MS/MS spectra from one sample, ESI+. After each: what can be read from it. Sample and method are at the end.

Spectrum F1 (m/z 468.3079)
97.925   171
104.107   427 = C5H14NO+
138.003   160
161.067   159
174.068   285
175.075   197 = C11H11O2+
184.072   1000 = C5H15NO4P+
187.186   162
241.991   157
242.014   153
290.146   165
301.975   374
Annotation?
Fragments are those of a lysophosphatidylcholine. Mass fits LPC 14:0, C22H46NO7P, as [M+H]+. RT = 517 s

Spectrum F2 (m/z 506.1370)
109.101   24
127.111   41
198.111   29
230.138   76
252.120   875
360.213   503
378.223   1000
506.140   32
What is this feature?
Unknown. RT = 520 s

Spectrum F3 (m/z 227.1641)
57.069   29 = C4H9+
69.069   15 = C5H9+
83.085   19 = C6H11+
95.085   51 = C7H11+
100.111   15
109.101   95 = C8H13+
111.080   21 = C7H11O+
121.100   20 = C9H13+
123.116   39 = C9H15+
125.096   44 = C8H13O+
139.075   132 = C8H11O2+ loss of C5H12O
149.132   80 = C11H17+ loss of C2H6O3
151.147   103 = C11H19+ loss of C2H4O3
153.090   30 = C9H13O2+ loss of C4H10O
167.142   64 = C11H19O+ loss of C2H4O2
169.122   53 = C10H17O2+ loss of C3H6O
171.101   176 = C9H15O3+ loss of C4H8
185.095   16
191.178   33
195.101   68
195.137   199 = C12H19O2+ loss of CH4O
199.111   21
199.148   17
209.150   73
227.161   1000 = precursor
Which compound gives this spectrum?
Ion formula C13H23O3+; adduct and structure open. Confidence 1.00. RT = 524 s

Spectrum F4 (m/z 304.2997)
58.065   6 = C3H8N+
91.054   81 = C7H7+
92.057   5
212.237   138 = C14H30N+ loss of C7H8
213.240   18
304.299   1000 = precursor
Annotation?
[M]+ of C21H38N: Benzododecinium, CCCCCCCCCCCC[N+](C)(C)Cc1ccccc1, or an isomer much like it. Likely class: Benzene and substituted derivatives. Confidence 0.93. RT = 526 s.
Possible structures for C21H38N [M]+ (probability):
Benzododecinium, CCCCCCCCCCCC[N+](C)(C)Cc1ccccc1: 0.93
something else: 0.07

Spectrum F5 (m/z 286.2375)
95.084   29
109.099   33
121.101   32
135.116   37
152.143   25
191.179   140 = C14H23+ loss of C2H9NO3
201.163   36
208.205   108 = C14H26N+ loss of C2H6O3
209.189   110 = C14H25O+ loss of C2H7NO2
226.216   68 = C14H28NO+ loss of C2H4O2
236.200   41 = C15H26NO+ loss of CH6O2
237.184   36
241.215   21
254.211   1000 = C15H28NO2+ loss of CH4O
255.195   34
What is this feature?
Ion C16H32NO3+, likely [M+H]+ of C16H31NO3; structure open. Confidence 0.97. RT = 536 s

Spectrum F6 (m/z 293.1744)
57.070   22
137.095   26
153.054   34
167.106   39
181.049   207 = C9H9O4+
191.106   64 = C12H15O2+
209.116   405 = C12H17O3+ loss of C5H8O
219.100   105 = C13H15O3+ loss of C4H10O
233.152   22
237.111   1000 = C13H17O4+ loss of C4H8
247.168   64 = C16H23O2+ loss of CH2O2
261.147   72 = C16H21O3+ loss of CH4O
265.179   136 = C16H25O3+ loss of CO
275.162   75 = C17H23O3+ loss of H2O
275.200   45
293.176   84 = precursor
Which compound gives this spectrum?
Ion C17H25O4+, likely [M+H]+ of C17H24O4; structure open. Confidence 0.80. RT = 543 s

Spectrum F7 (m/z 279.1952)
57.070   14 = C4H9+
81.069   22 = C6H9+
95.085   31 = C7H11+
107.085   10 = C8H11+
109.101   26 = C8H13+
121.101   15 = C9H13+
123.116   17 = C9H15+
135.116   11 = C10H15+
137.132   14 = C10H17+
145.101   8 = C11H13+
149.095   26 = C10H13O+
151.148   9 = C11H19+
159.116   14 = C12H15+
163.111   24 = C11H15O+
167.070   14 = C9H11O3+
177.126   10 = C12H17O+
181.122   10 = C11H17O2+ loss of C6H10O
191.106   57 = C12H15O2+ loss of C5H12O
201.127   12 = C14H17O+ loss of C3H10O2
201.163   10 = C15H21+ loss of C2H6O3
205.121   16 = C13H17O2+ loss of C4H10O
205.157   27 = C14H21O+ loss of C3H6O2
219.137   15 = C14H19O2+ loss of C3H8O
219.174   21 = C15H23O+ loss of C2H4O2
223.132   89 = C13H19O3+ loss of C4H8
229.158   10 = C16H21O+ loss of CH6O2
233.153   9 = C15H21O2+ loss of C2H6O
237.127   10
243.138   9
247.132   20
247.168   49 = C16H23O2+ loss of CH4O
251.143   14
261.144   16
261.184   21 = C17H25O2+ loss of H2O
261.220   17
279.194   1000 = precursor
What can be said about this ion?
Ion formula C17H27O3+; adduct and structure open. Confidence 0.99. RT = 543 s

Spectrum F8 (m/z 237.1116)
111.044   88 = C6H7O2+
111.080   31
153.054   183 = C8H9O3+ loss of C5H8O
163.038   22
163.111   20
181.049   282 = C9H9O4+ loss of C4H8
181.122   36
191.106   137 = C12H15O2+ loss of CH2O2
195.101   23
209.116   1000 = C12H17O3+ loss of CO
219.101   67 = C13H15O3+ loss of H2O
237.111   458 = precursor
Annotation?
Ion formula C13H17O4+; adduct and structure open. Confidence 0.99. RT = 545 s

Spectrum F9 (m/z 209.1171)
57.070   5 = C4H9+
83.049   10 = C5H7O+
97.064   5 = C6H9O+
107.048   7 = C7H7O+
109.028   11 = C6H5O2+
111.043   43 = C6H7O2+ loss of C6H10O
121.100   7 = C9H13+ loss of C3H4O3
125.059   34 = C7H9O2+ loss of C5H8O
133.064   7 = C9H9O+ loss of C3H8O2
135.044   13 = C8H7O2+ loss of C4H10O
135.117   7 = C10H15+ loss of C2H2O3
145.100   6 = C11H13+ loss of CH2O2 + H2O
149.095   11 = C10H13O+ loss of C2H4O2
153.054   105 = C8H9O3+ loss of C4H8
163.111   28 = C11H15O+ loss of CH2O2
181.101   7
181.122   84 = C11H17O2+ loss of CO
191.106   77 = C12H15O2+ loss of H2O
191.140   5
193.085   13 = C11H13O3+ loss of CH4
209.116   1000 = precursor
Which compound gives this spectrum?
Ion formula C12H17O3+; adduct and structure open. Confidence 1.00. RT = 546 s

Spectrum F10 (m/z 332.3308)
58.065   6 = C3H8N+
91.054   76 = C7H7+
92.057   6
240.268   135 = C16H34N+ loss of C7H8
241.271   24
332.330   1000 = precursor
What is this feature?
[M]+ of C23H42N: Benzyl-dimethyl-tetradecylammonium, CCCCCCCCCCCCCC[N+](C)(C)Cc1ccccc1, or an isomer much like it. Confidence 0.96. RT = 554 s.
Possible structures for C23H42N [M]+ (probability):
Benzyl-dimethyl-tetradecylammonium, CCCCCCCCCCCCCC[N+](C)(C)Cc1ccccc1: 0.96
something else: 0.04

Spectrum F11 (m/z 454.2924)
62.060   38
72.103   25
138.065   23
139.112   70 = C9H15O+
155.839   37
155.850   23
159.115   24
177.814   24
180.989   27
252.142   23
255.807   23
282.278   46 = C18H36NO+
313.273   1000 = C19H37O3+
399.025   25
446.705   27
446.760   24
454.295   58 = precursor
Which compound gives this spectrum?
LPE 16:0, C21H44NO7P, [M+H]+; lysophosphatidylethanolamine by its class-specific fragments. RT = 554 s

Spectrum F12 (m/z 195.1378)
57.070   39 = C4H9+
81.070   9
89.059   27
93.069   11 = C7H9+
95.048   11 = C6H7O+
95.085   14 = C7H11+
97.064   13 = C6H9O+ loss of C6H10O
107.085   9
109.101   11 = C8H13+ loss of C4H6O2
111.080   67 = C7H11O+ loss of C5H8O
121.064   10 = C8H9O+ loss of C4H10O
121.100   20 = C9H13+ loss of C3H6O2
125.095   26 = C8H13O+ loss of C4H6O
127.075   104 = C7H11O2+ loss of C5H8
133.086   21
135.080   25 = C9H11O+ loss of C3H8O
135.116   27 = C10H15+ loss of C2H4O2
137.095   11 = C9H13O+ loss of C3H6O
138.065   38
139.075   238 = C8H11O2+ loss of C4H8
139.111   31 = C9H15O+ loss of C3H4O
149.095   19 = C10H13O+ loss of C2H6O
149.132   27 = C11H17+ loss of CH2O2
153.090   13 = C9H13O2+ loss of C3H6
153.126   16 = C10H17O+ loss of C2H2O
159.116   16 = C12H15+ loss of 2 H2O
167.069   66
167.084   16
167.106   9
167.142   43 = C11H19O+ loss of CO
177.054   9
177.091   22
177.126   35 = C12H17O+ loss of H2O
177.163   9
180.091   22
195.137   1000 = precursor
What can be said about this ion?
Ion formula C12H19O2+; adduct and structure open. Confidence 1.00. RT = 555 s

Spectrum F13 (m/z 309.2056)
85.028   83 = C4H5O2+
115.038   276 = C5H7O3+
121.101   24
133.101   38
161.095   25
165.054   97 = C9H9O3+
175.111   46 = C12H15O+
179.106   38
193.122   118 = C12H17O2+
197.080   56 = C10H13O4+
203.106   47
221.116   1000 = C13H17O3+ loss of C5H12O
222.120   87
249.184   31
253.142   839 = C14H21O4+ loss of C4H8
254.146   84
263.163   32
277.179   53 = C17H25O3+ loss of CH4O
309.205   166 = precursor
Which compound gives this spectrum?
Ion C18H29O4+, likely [M+H]+ of C18H28O4; structure open. Confidence 0.94. RT = 560 s

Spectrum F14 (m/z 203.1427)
157.101   9 = C12H13+ loss of C2H6O
161.096   169 = C11H13O+ loss of C3H6
161.131   8 = C12H17+ loss of C2H2O
162.099   7
170.109   9
175.111   32 = C12H15O+ loss of C2H4
185.132   95 = C14H17+ loss of H2O
203.142   1000 = precursor
Which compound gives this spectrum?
Ion formula C14H19O+; adduct and structure open. Confidence 1.00. RT = 566 s

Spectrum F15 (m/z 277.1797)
217.158   10
219.137   12
221.116   20 = C13H17O3+ loss of C4H8
235.168   471 = C15H23O2+ loss of C2H2O
277.179   1000 = precursor
Identity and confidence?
Ion formula C17H25O3+; adduct and structure open. Confidence 0.99. RT = 572 s

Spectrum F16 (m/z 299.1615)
55.054   68 = C4H7+
57.069   178 = C4H9+ from *CCCC
59.049   22 = C3H7O+
83.085   228 = C6H11+
98.983   101 = H4O4P+
101.095   395 = C6H13O+ from *CCOCCCC
124.999   65
142.122   36
143.010   245 = C2H8O5P+
199.072   1000 = C6H16O5P+ from *OP(=O)(O)OCCOCCCC
239.143   23
243.099   32 = C8H20O6P+ from *OCCOP(=O)(O)OCCOCCCC
253.193   32
257.152   23
267.174   29
281.189   31
Annotation?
[M+H]+, C12H27O6P, CCCCOCCOP(=O)(O)OCCOCCCC, Bis(2-butoxyethyl) hydrogen phosphate [level 2]. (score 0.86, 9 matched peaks). RT = 574 s

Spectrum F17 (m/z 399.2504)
55.054   48
57.069   152 = C4H9+
83.085   189 = C6H11+
98.984   84 = H4O4P+
101.096   298 = C6H13O+
124.999   64 = C2H6O4P+
142.122   25
143.010   239 = C2H8O5P+
199.072   1000 = C6H16O5P+
200.076   27
243.099   42 = C8H20O6P+
296.293   21
299.161   160 = C12H28O6P+
399.254   33
What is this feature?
Putatively Tri(butoxyethyl)phosphate (C18H39O7P, [M+H]+): CCCCOCCOP(=O)(OCCOCCCC)OCCOCCCC Regioisomers cannot be ruled out by MS2. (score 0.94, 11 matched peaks). RT = 575 s

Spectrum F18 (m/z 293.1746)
57.069   87 = C4H9+
121.101   22
161.095   47 = C11H13O+
177.090   102 = C11H13O2+
209.116   62 = C12H17O3+ loss of C5H8O
215.143   24
219.137   153 = C14H19O2+ loss of C3H6O2
233.152   47 = C15H21O2+ loss of C2H4O2
237.108   29
251.163   41 = C15H23O3+ loss of C2H2O
261.147   1000 = C16H21O3+ loss of CH4O
265.177   21
275.200   28
293.172   177 = precursor
What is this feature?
Ion C17H25O4+, likely [M+H]+ of C17H24O4; structure open. Confidence 0.77. RT = 579 s

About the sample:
Source given for the study: environmental samples
Acquired on: LTQ Orbitrap Elite
Study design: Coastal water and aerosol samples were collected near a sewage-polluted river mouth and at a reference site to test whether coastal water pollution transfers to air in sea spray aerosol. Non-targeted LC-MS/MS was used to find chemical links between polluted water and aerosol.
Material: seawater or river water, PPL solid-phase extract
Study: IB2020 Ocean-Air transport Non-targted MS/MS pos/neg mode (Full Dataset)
